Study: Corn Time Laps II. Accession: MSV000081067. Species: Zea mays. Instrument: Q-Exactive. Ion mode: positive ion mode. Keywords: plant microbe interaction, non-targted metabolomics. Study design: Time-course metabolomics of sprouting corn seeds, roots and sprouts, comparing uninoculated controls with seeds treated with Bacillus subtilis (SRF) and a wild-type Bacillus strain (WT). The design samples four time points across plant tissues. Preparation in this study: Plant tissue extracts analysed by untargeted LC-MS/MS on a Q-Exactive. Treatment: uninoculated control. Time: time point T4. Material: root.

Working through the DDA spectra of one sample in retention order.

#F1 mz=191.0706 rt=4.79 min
97.0639;16 / 102.0464;30 / 103.0543;438 C8H7+ loss of C3H4O3 / 105.0336;15 / 105.0698;36 C8H9+ loss of C3H2O3 / 105.9633;25 / 113.0111;15 / 115.0539;17 / 117.0694;27 / 118.0414;387 C8H6O+• / 130.0414;169 C9H6O+• / 131.0492;708 C9H7O+ loss of C2H4O2 / 133.0639;23 / 135.0803;20 / 141.1629;21 / 146.0365;26 / 148.0519;234 C9H8O2+• / 158.0361;18 / 163.0756;275 C10H11O2+ loss of CO / 167.9774;18 / 173.0596;149 C11H9O2+ loss of H2O / 176.0470;524 C10H8O3+• / 191.0702;1000 C11H11O3+ precursor
What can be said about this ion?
The ion is C11H11O3+.

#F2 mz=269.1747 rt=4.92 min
95.0855;63 C7H11+ / 107.0855;43 C8H11+ / 109.1013;168 C8H13+ / 111.0805;32 / 123.1170;31 / 125.0962;42 C8H13O+ / 135.0805;93 C9H11O+ / 137.0963;83 C9H13O+ / 139.0754;125 C8H11O2+ / 149.1325;115 C11H17+ / 151.1485;108 C11H19+ / 153.0909;31 / 167.1430;78 C11H19O+ / 175.1486;52 C13H19+ loss of C2H6O4 / 191.1429;75 C13H19O+ loss of C2H6O3 / 193.1586;90 C13H21O+ loss of C2H4O3 / 195.1381;1000 C12H19O2+ loss of C3H6O2 / 237.1480;41 C14H21O3+ loss of CH4O / 269.1747;160 C15H25O4+ precursor
Which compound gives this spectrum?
C15H25O4+; most likely C15H24O4 as [M+H]+. No structure assigned.

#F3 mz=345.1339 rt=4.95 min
131.0491;164 C9H7O+ / 159.0440;29 / 191.0699;119 C11H11O3+ / 207.0797;25 / 210.0683;37 / 225.0918;56 C15H13O2+ / 253.0861;101 C16H13O3+ loss of C3H8O3 / 254.0917;28 / 270.0898;31 / 280.2631;26 / 281.0787;39 / 285.1118;104 C17H17O4+ loss of C2H4O2 / 288.3084;30 / 295.0962;166 C18H15O4+ loss of CH6O2 / 313.1069;1000 C18H17O5+ loss of CH4O / 314.1137;93 / 345.1340;115 C19H21O6+ precursor
Best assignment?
The ion is C19H21O6+.

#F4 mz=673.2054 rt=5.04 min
133.0648;49 C9H9O+ / 137.0599;714 C8H9O2+ / 147.0441;181 C9H7O2+ / 161.0599;565 C10H9O2+ / 184.0497;404 C10H9NaO2+• / 199.0756;178 C13H11O2+ / 231.0805;109 C17H11O+ / 259.0756;155 C18H11O2+ / 260.0829;123 C18H12O2+• / 263.1064;139 C18H15O2+ / 276.0780;74 / 291.1014;1000 C19H15O3+ / 292.1088;48 / 295.1328;37 / 308.1024;29 / 313.2732;41 / 314.0907;34 / 314.2771;61 / 323.1279;623 C20H19O4+ / 345.1103;618 C20H18NaO4+ / 509.1583;187 / 629.2140;42 C37H34NaO8+ loss of CO2
What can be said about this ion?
C38H34NaO10+; most likely C38H34O10 as [M+Na]+. No structure assigned.
Candidates for C38H34O10 [M+Na]+, with the chance of each: 0.11 COc1cc(C2Oc3c(OC)cc(C=CCOC(=O)C=Cc4ccc(O)cc4)cc3C2COC(=O)C=Cc2ccc(O)cc2)ccc1O (in silico) | 0.03 COc1cc(C2Oc3c(ccc(C=CCOC(=O)C=Cc4ccc(O)cc4)c3OC)C2COC(=O)C=Cc2ccc(O)cc2)ccc1O (in silico) | 0.86 not listed

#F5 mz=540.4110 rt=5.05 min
81.0701;152 C6H9+ / 99.0805;467 C6H11O+ / 101.0962;166 C6H13O+ / 115.0755;377 C6H11O2+ / 117.0909;210 C6H13O2+ / 157.1225;1000 C9H17O2+ / 175.1328;52 C9H19O3+ / 190.1296;32 / 215.1647;69 C12H23O3+ / 278.1960;37 / 409.7965;38 / 433.2296;37 / 479.6833;38
What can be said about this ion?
C27H58NO9+; most likely C27H54O9 as [M+NH4]+. No structure assigned. Likely class: Organooxygen compounds.
Candidates for C27H54O9 [M+NH4]+, with the chance of each: 0.20 C=CCOCC(C)OCC(C)OCC(C)OCC(C)OCC(C)OCC(C)OCC(C)OCC(C)O (in silico) | 0.80 not listed

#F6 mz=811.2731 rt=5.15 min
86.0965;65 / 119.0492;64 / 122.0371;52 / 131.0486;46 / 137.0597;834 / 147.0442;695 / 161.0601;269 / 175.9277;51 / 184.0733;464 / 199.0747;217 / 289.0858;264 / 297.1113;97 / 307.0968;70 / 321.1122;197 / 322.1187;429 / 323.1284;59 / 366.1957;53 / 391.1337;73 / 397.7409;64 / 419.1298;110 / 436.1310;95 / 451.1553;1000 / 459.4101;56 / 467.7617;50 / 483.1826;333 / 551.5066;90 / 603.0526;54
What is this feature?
No annotation.

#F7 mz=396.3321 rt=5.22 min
85.1013;212 C6H13+ / 89.0598;1000 C4H9O2+ / 123.1164;30 / 133.0860;584 C6H13O3+ / 141.1640;27 / 145.1005;26 / 151.0954;33 / 177.1119;95 C8H17O4+ / 190.1603;37 / 217.1683;33 / 229.2165;32 / 236.1649;51 / 239.1491;240 C10H23O6+ / 263.1747;225 / 281.1847;100 / 316.7405;30 / 335.2780;37 / 337.2474;38 / 379.3056;321 C20H43O6+ loss of NH3
Best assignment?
C20H46NO6+; most likely C20H42O6 as [M+NH4]+. No structure assigned. Likely class: Organooxygen compounds.
Candidates for C20H42O6 [M+NH4]+, with the chance of each: 0.45 2-[2-[2-[2-(2-decoxyethoxy)ethoxy]ethoxy]ethoxy]ethanol, CCCCCCCCCCOCCOCCOCCOCCOCCO | 0.07 CCCCCCC(C)CCOCCOCCOCCOCCOCCO | 0.06 CCC(C)CCCCCCOCCOCCOCCOCCOCCO | 0.05 CC(C)CCCC(C)CCOCCOCCOCCOCCOCCO | 0.03 CC(C)CCCCCCCOCCOCCOCCOCCOCCO | 0.34 not listed

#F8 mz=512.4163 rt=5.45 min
85.1013;68 C6H13+ / 87.0442;61 C4H7O2+ / 89.0598;1000 C4H9O2+ / 117.0913;38 / 133.0860;708 C6H13O3+ / 177.1123;197 C8H17O4+ / 221.1382;39 / 239.1494;55 C10H23O6+ / 283.1751;22 / 283.2630;38 / 327.2018;431 C14H31O8+ / 447.3478;22
What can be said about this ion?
C26H58NO8+; most likely C26H54O8 as [M+NH4]+. No structure assigned. Likely class: Organooxygen compounds.
Candidates for C26H54O8 [M+NH4]+, with the chance of each: 0.30 Dodecylheptaglycol, CCCCCCCCCCCCOCCOCCOCCOCCOCCOCCOCCO | 0.05 CCCCCCCCCCC(C)OCCOCCOCCOCCOCCOCCOCCO (in silico) | 0.65 not listed
